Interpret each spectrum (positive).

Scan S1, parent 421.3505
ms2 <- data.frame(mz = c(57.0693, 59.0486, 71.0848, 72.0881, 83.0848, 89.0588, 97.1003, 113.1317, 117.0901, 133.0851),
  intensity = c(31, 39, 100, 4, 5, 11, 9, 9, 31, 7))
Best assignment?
Ion C23H49O6+, likely [M+H]+ of C23H48O6; structure open. Class: Organooxygen compounds. Retention time: 621 s.
Peak assignments: 57.0693 C4H9+; 59.0486 C3H7O+; 71.0848 C5H11+; 83.0848 C6H11+; 97.1003 C7H13+; 113.1317 C8H17+; 117.0901 C6H13O2+
Possible structures for C23H48O6 [M+H]+ (probability): CCCCCCCCOCC(C)OCC(C)OCC(C)OCC(C)OCC(C)O (in silico) 0.08; CCCCCCCCOC(C)COC(C)COC(C)COC(C)COC(C)CO 0.06; CCCCC(CC)COCC(C)OCC(C)OCC(C)OCC(C)OCC(C)O (in silico) 0.06; CCCCC(CC)COC(C)COC(C)COC(C)COC(C)COC(C)CO 0.03; not listed 0.77

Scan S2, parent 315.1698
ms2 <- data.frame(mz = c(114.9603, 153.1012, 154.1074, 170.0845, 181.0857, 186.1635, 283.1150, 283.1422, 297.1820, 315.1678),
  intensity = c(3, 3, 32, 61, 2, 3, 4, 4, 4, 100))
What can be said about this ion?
No confident match or formula. Retention time: 560 s.

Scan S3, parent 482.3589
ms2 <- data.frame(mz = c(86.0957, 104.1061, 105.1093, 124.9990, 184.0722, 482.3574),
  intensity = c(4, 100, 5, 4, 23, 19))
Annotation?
LPC O-16:0, C24H52NO6P, [M+H]+ (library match). The spectrum gives chain length, not branching or attachment site. Compound class: ether lysophosphatidylcholine. Retention time: 568 s.
Peak assignments: 86.0957 C5H12N+; 104.1061 C5H14NO+; 124.9990 C2H6O4P+; 184.0722 C5H15NO4P+; 482.3574 precursor

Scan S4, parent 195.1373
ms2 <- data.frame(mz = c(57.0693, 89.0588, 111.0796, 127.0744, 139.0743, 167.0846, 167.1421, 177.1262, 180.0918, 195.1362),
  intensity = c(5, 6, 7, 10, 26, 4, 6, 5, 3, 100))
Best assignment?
Composition C12H19O2+; not identified further. Retention time: 555 s.
Peak assignments: 57.0693 C4H9+; 111.0796 C7H11O+ loss of C5H8O; 127.0744 C7H11O2+ loss of C5H8; 139.0743 C8H11O2+ loss of C4H8; 167.1421 C11H19O+ loss of CO; 177.1262 C12H17O+ loss of H2O; 195.1362 precursor

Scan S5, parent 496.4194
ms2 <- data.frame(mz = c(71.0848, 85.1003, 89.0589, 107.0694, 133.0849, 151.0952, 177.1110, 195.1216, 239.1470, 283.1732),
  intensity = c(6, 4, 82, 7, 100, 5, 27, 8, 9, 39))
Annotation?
Ion C26H58NO7+, likely [M+NH4]+ of C26H54O7; structure open. Class: Organooxygen compounds. Retention time: 639 s.
Peak assignments: 71.0848 C5H11+; 85.1003 C6H13+; 107.0694 C4H11O3+; 151.0952 C6H15O4+; 195.1216 C8H19O5+; 239.1470 C10H23O6+; 283.1732 C12H27O7+
Possible structures for C26H54O7 [M+NH4]+ (probability): 3,6,9,12,15,18-Hexaoxadotriacontan-1-ol, CCCCCCCCCCCCCCOCCOCCOCCOCCOCCOCCO 0.30; CCCCCCCCCCCCC(C)OCCOCCOCCOCCOCCOCCO (in silico) 0.07; not listed 0.63

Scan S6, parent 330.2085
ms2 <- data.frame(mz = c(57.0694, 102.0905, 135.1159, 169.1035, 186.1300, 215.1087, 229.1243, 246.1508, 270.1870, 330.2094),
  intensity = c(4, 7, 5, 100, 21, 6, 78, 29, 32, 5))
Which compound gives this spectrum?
Ion C17H32NO3S+, likely [M+H]+ of C17H31NO3S; structure open. Class: Carboxylic acids and derivatives. Retention time: 579 s.
Peak assignments: 57.0694 C4H9+; 102.0905 C5H12NO+; 135.1159 C10H15+; 169.1035 C10H17S+; 186.1300 C10H20NS+; 215.1087 C11H19O2S+; 229.1243 C12H21O2S+; 246.1508 C12H24NO2S+ loss of C5H8O; 270.1870 C15H28NOS+ loss of C2H4O2; 330.2094 precursor

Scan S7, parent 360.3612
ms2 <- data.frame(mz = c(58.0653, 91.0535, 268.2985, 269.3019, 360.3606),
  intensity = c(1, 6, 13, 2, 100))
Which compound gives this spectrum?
Cetalkonium, CCCCCCCCCCCCCCCC[N+](C)(C)Cc1ccccc1 or a close isomer (C25H46N, [M]+). Class: Benzene and substituted derivatives. Retention time: 576 s.
Peak assignments: 58.0653 C3H8N+; 91.0535 C7H7+; 268.2985 C18H38N+ loss of C7H8; 360.3606 precursor
Possible structures for C25H46N [M]+ (probability): Cetalkonium, CCCCCCCCCCCCCCCC[N+](C)(C)Cc1ccccc1 0.97; not listed 0.03

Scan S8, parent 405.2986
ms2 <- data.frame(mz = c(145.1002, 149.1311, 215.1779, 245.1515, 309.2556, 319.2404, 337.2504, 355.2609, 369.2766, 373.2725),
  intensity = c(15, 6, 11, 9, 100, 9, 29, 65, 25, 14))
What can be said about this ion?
Putatively methyl (3alpha)-3-hydroxy-12-oxocholan-24-oate (C25H40O4, [M+H]+): COC(=O)CCC(C)C1CCC2C3CCC4CC(O)CCC4(C)C3CC(=O)C12C No standard was run, so an isomer is possible. Belongs to Steroids and steroid derivatives. Retention time: 571 s.
Peak assignments: 145.1002 C11H13+; 149.1311 C11H17+; 215.1779 C16H23+; 245.1515 C16H21O2+; 309.2556 C23H33+ loss of C2H8O4; 319.2404 C24H31+ loss of CH10O4; 337.2504 C24H33O+ loss of CH8O3; 355.2609 C24H35O2+ loss of CH6O2; 369.2766 C25H37O2+ loss of 2 H2O

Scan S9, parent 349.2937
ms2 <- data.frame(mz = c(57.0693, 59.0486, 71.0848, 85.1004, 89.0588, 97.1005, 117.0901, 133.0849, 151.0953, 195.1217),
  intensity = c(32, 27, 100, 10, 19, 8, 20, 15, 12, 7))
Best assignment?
Ion C19H41O5+, likely [M+H]+ of C19H40O5; structure open. Class: Organooxygen compounds. Retention time: 588 s.
Peak assignments: 57.0693 C4H9+; 59.0486 C3H7O+; 71.0848 C5H11+; 85.1004 C6H13+; 97.1005 C7H13+; 117.0901 C6H13O2+; 151.0953 C6H15O4+; 195.1217 C8H19O5+

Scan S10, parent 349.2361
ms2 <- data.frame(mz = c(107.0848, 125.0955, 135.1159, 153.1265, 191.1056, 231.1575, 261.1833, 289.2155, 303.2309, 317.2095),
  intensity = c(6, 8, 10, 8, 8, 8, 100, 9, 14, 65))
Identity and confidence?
Composition C21H33O4+; not identified further. Retention time: 636 s.
Peak assignments: 107.0848 C8H11+; 125.0955 C8H13O+; 135.1159 C10H15+; 153.1265 C10H17O+; 191.1056 C12H15O2+; 231.1575 C12H23O4+; 261.1833 C17H25O2+ loss of C4H8O2; 317.2095 C20H29O3+ loss of CH4O

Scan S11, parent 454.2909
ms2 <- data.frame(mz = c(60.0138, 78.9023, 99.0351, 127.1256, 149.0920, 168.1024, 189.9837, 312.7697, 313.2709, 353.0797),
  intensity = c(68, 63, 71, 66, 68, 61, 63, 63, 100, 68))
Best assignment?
lysophosphatidylethanolamine; LPE 16:0; C21H44NO7P; [M+H]+. Branching and the place of the chain on the backbone are not determined. Retention time: 554 s.
Peak assignments: 313.2709 C19H37O3+

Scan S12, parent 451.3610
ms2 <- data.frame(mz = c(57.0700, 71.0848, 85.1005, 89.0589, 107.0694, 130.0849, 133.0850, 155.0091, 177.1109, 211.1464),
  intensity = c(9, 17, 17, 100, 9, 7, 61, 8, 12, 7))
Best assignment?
Ion C24H51O7+, likely [M+H]+ of C24H50O7; structure open. Class: Organooxygen compounds. Retention time: 609 s.
Peak assignments: 57.0700 C4H9+; 71.0848 C5H11+; 85.1005 C6H13+; 107.0694 C4H11O3+; 211.1464 C16H19+
Possible structures for C24H50O7 [M+H]+ (probability): Hexaethylene glycol monododecyl ether, CCCCCCCCCCCCOCCOCCOCCOCCOCCOCCO 0.30; not listed 0.70

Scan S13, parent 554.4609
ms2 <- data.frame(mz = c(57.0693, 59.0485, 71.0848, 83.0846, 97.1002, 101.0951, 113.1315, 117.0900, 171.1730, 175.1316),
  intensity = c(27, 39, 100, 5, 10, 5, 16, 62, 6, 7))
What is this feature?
Ion C29H64NO8+, likely [M+NH4]+ of C29H60O8; structure open. Class: Organooxygen compounds. Retention time: 646 s.
Peak assignments: 57.0693 C4H9+; 59.0485 C3H7O+; 71.0848 C5H11+; 83.0846 C6H11+; 97.1002 C7H13+; 101.0951 C6H13O+; 113.1315 C8H17+; 117.0900 C6H13O2+; 171.1730 C11H23O+; 175.1316 C9H19O3+
Possible structures for C29H60O8 [M+NH4]+ (probability): CCCCCCCCOCC(C)OCC(C)OCC(C)OCC(C)OCC(C)OCC(C)OCC(C)O (in silico) 0.14; CCCCC(CC)COCC(C)OCC(C)OCC(C)OCC(C)OCC(C)OCC(C)OCC(C)O (in silico) 0.06; not listed 0.80

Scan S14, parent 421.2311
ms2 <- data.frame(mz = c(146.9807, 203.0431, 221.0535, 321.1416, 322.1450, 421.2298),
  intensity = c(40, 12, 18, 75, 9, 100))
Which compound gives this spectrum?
Ion C18H39NaO7P+, likely [M+Na]+ of C18H39O7P; structure open. Class: Organic phosphoric acids and derivatives. Retention time: 574 s.
Peak assignments: 146.9807 C2H5NaO4P+; 203.0431 C6H13NaO4P+; 221.0535 C6H15NaO5P+; 321.1416 C12H27NaO6P+; 421.2298 precursor
Possible structures for C18H39O7P [M+Na]+ (probability): Tri(butoxyethyl)phosphate, CCCCOCCOP(=O)(OCCOCCCC)OCCOCCCC 0.17; not listed 0.83

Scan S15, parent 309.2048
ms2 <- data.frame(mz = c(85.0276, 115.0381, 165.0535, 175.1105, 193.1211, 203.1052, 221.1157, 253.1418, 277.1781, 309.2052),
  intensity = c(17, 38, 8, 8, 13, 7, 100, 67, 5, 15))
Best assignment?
Composition C18H29O4+; not identified further. Retention time: 561 s.
Peak assignments: 85.0276 C4H5O2+; 115.0381 C5H7O3+; 165.0535 C9H9O3+; 175.1105 C12H15O+; 193.1211 C12H17O2+; 221.1157 C13H17O3+ loss of C5H12O; 253.1418 C14H21O4+ loss of C4H8; 277.1781 C17H25O3+ loss of CH4O; 309.2052 precursor

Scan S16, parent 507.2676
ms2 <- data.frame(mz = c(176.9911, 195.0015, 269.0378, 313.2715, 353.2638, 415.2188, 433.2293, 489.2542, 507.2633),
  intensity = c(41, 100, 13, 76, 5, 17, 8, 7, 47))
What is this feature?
Lipid LPG 16:0 (C22H45O9P, [M+Na]+); chains and positions are not fixed. Retention time: 627 s.
Peak assignments: 176.9911 C3H7NaO5P+; 195.0015 C3H9NaO6P+; 269.0378 C6H15NaO8P+; 313.2715 C19H37O3+; 353.2638 C19H38NaO4+; 415.2188 C19H37NaO6P+ loss of C3H8O3; 433.2293 C19H39NaO7P+ loss of C3H6O2; 489.2542 C22H43NaO8P+ loss of H2O; 507.2633 precursor

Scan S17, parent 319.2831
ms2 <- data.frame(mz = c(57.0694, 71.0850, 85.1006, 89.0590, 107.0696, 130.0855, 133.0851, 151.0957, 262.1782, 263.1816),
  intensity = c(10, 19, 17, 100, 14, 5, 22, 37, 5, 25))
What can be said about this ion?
[M+H]+ of C18H38O4. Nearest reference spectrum Triethylene Glycol Monododecyl Ether, O(CCOCCO)CCOCCCCCCCCCCCC; the fit is partial, so an isomer is as likely. Chain isomers are possible. Retention time: 611 s.
Peak assignments: 57.0694 C4H9+; 71.0850 C5H11+; 85.1006 C6H13+; 107.0696 C4H11O3+; 151.0957 C6H15O4+

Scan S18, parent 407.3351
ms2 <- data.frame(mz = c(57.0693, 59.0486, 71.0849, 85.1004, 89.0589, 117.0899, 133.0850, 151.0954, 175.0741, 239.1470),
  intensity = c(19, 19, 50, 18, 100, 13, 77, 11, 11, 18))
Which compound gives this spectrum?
Formula C22H46O6, ion [M+H]+. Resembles Laureth-5 (CCCCCCCCCCCCOCCOCCOCCOCCOCCO) but not peak for peak; possibly an isomer. Branching and double-bond position are not determined by this spectrum. (Organic oxygen compounds > Organooxygen compounds). Retention time: 606 s.
Peak assignments: 57.0693 C4H9+; 71.0849 C5H11+; 85.1004 C6H13+; 117.0899 C6H13O2+; 151.0954 C6H15O4+; 239.1470 C10H23O6+

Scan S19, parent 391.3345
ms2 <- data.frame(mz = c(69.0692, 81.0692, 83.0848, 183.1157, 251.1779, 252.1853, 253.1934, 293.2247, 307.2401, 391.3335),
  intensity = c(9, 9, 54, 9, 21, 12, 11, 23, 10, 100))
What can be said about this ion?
Composition C29H43+; not identified further. Class: Steroids and steroid derivatives. Retention time: 626 s.
Peak assignments: 69.0692 C5H9+; 81.0692 C6H9+; 83.0848 C6H11+; 183.1157 C14H15+; 251.1779 C19H23+; 252.1853 C19H24+•; 253.1934 C19H25+; 293.2247 C22H29+ loss of C7H14; 307.2401 C23H31+ loss of C6H12; 391.3335 precursor
Possible structures for C29H46O2 [M+H-2H2O]+ (probability): CCC(C=CC(C)C1CC=C2C3=C(CCC21C)C1(C)CCC(O)CC1(O)CC3)C(C)C 0.10; not listed 0.90

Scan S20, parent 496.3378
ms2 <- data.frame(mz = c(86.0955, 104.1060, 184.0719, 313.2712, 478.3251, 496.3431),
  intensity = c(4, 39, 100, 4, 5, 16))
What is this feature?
[M+H]+ of LPC 16:0, C24H50NO7P (rule-based lipid annotation). Branching and the place of the chain on the backbone are not determined. Retention time: 558 s.
Peak assignments: 104.1060 C5H14NO+; 184.0719 C5H15NO4P+; 478.3251 C24H49NO6P+ loss of H2O

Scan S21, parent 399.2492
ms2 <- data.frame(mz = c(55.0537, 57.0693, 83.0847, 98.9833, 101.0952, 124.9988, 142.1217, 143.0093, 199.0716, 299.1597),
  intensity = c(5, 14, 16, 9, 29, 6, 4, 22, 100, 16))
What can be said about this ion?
Neutral formula C18H39O7P ([M+H]+); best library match Tri(butoxyethyl)phosphate, SMILES CCCCOCCOP(=O)(OCCOCCCC)OCCOCCCC. A positional isomer or stereoisomer could give the same spectrum. Belongs to Organic phosphoric acids and derivatives. Retention time: 575 s.
Peak assignments: 57.0693 C4H9+; 83.0847 C6H11+; 98.9833 H4O4P+; 101.0952 C6H13O+; 124.9988 C2H6O4P+; 143.0093 C2H8O5P+; 199.0716 C6H16O5P+; 299.1597 C12H28O6P+

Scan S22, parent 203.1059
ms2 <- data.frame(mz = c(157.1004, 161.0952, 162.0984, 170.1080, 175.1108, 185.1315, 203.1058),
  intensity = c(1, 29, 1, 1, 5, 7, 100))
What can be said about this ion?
Composition C13H15O2+; not identified further. Retention time: 566 s.
Peak assignments: 161.0952 C11H13O+ loss of C2H2O; 175.1108 C12H15O+ loss of CO; 203.1058 precursor

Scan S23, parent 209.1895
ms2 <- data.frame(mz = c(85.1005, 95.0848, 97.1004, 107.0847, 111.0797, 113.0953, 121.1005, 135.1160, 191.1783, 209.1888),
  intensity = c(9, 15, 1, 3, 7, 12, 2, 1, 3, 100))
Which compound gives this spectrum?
Composition C14H25O+; not identified further. Retention time: 593 s.
Peak assignments: 85.1005 C6H13+; 95.0848 C7H11+; 97.1004 C7H13+; 107.0847 C8H11+; 111.0797 C7H11O+ loss of C7H14; 113.0953 C7H13O+ loss of C7H12; 121.1005 C9H13+ loss of C5H12O; 135.1160 C10H15+ loss of C4H10O; 191.1783 C14H23+ loss of H2O; 209.1888 precursor

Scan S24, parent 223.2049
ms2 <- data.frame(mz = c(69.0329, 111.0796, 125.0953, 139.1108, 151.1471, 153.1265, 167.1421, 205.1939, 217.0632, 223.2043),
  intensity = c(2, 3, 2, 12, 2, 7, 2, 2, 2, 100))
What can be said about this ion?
Ion C15H27O+, likely [M+H]+ of C15H26O; structure open. Retention time: 598 s.
Peak assignments: 69.0329 C4H5O+; 111.0796 C7H11O+; 125.0953 C8H13O+ loss of C7H14; 139.1108 C9H15O+ loss of C6H12; 151.1471 C11H19+ loss of C4H8O; 153.1265 C10H17O+ loss of C5H10; 167.1421 C11H19O+ loss of C4H8; 205.1939 C15H25+ loss of H2O; 223.2043 precursor

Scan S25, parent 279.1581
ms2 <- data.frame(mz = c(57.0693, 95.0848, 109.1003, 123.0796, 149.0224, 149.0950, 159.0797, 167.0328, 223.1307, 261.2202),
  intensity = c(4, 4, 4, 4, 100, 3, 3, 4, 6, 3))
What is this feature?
Composition C16H23O4+; not identified further. Class: Benzene and substituted derivatives. Retention time: 582 s.
Peak assignments: 57.0693 C4H9+; 149.0224 C8H5O3+; 223.1307 C13H19O3+ loss of C3H4O

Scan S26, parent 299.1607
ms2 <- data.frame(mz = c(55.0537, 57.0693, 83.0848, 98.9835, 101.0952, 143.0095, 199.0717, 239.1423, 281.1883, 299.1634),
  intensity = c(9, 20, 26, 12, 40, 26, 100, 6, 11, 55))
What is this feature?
C12H27O6P, [M+H]+: Bis(2-butoxyethyl) hydrogen phosphate or an isomer (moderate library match). CCCCOCCOP(=O)(O)OCCOCCCC Possibly an in-source product of S21. Retention time: 574 s.
Peak assignments: 55.0537 C4H7+; 57.0693 C4H9+; 83.0848 C6H11+; 98.9835 H4O4P+; 101.0952 C6H13O+; 143.0095 C2H8O5P+; 199.0717 C6H16O5P+

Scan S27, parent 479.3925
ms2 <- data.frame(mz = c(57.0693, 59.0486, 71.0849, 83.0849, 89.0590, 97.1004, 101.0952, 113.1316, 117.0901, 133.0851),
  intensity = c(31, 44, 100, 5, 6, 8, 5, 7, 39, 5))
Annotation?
Composition C26H55O7+; not identified further. Class: Organooxygen compounds. Retention time: 635 s.
Peak assignments: 57.0693 C4H9+; 59.0486 C3H7O+; 71.0849 C5H11+; 83.0849 C6H11+; 97.1004 C7H13+; 101.0952 C6H13O+; 113.1316 C8H17+; 117.0901 C6H13O2+

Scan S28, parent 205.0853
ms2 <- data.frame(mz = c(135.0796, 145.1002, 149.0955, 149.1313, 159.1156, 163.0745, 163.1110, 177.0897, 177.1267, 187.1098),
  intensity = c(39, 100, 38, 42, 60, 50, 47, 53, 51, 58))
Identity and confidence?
Composition C12H13O3+; not identified further. Retention time: 583 s.
Peak assignments: 135.0796 C9H11O+ loss of C3H2O2; 149.0955 C10H13O+ loss of C2O2; 163.0745 C10H11O2+ loss of C2H2O; 177.0897 C11H13O2+ loss of CO

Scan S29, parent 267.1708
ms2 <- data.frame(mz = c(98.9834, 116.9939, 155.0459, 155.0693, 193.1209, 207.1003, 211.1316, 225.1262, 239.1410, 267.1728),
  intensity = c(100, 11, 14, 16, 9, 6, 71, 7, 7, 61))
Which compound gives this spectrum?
Unknown. Retention time: 558 s.

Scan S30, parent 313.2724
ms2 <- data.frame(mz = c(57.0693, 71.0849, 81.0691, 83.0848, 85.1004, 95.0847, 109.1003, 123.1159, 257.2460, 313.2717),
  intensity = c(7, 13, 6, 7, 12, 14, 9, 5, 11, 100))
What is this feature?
Composition C19H37O3+; not identified further. Class: Glycerolipids. Retention time: 609 s.
Peak assignments: 57.0693 C4H9+; 71.0849 C5H11+; 81.0691 C6H9+; 83.0848 C6H11+; 85.1004 C6H13+; 95.0847 C7H11+; 109.1003 C8H13+; 123.1159 C9H15+; 257.2460 C16H33O2+ loss of C3H4O; 313.2717 precursor

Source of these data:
Source given for the study: environmental samples
MS platform: LTQ Orbitrap Elite
Material: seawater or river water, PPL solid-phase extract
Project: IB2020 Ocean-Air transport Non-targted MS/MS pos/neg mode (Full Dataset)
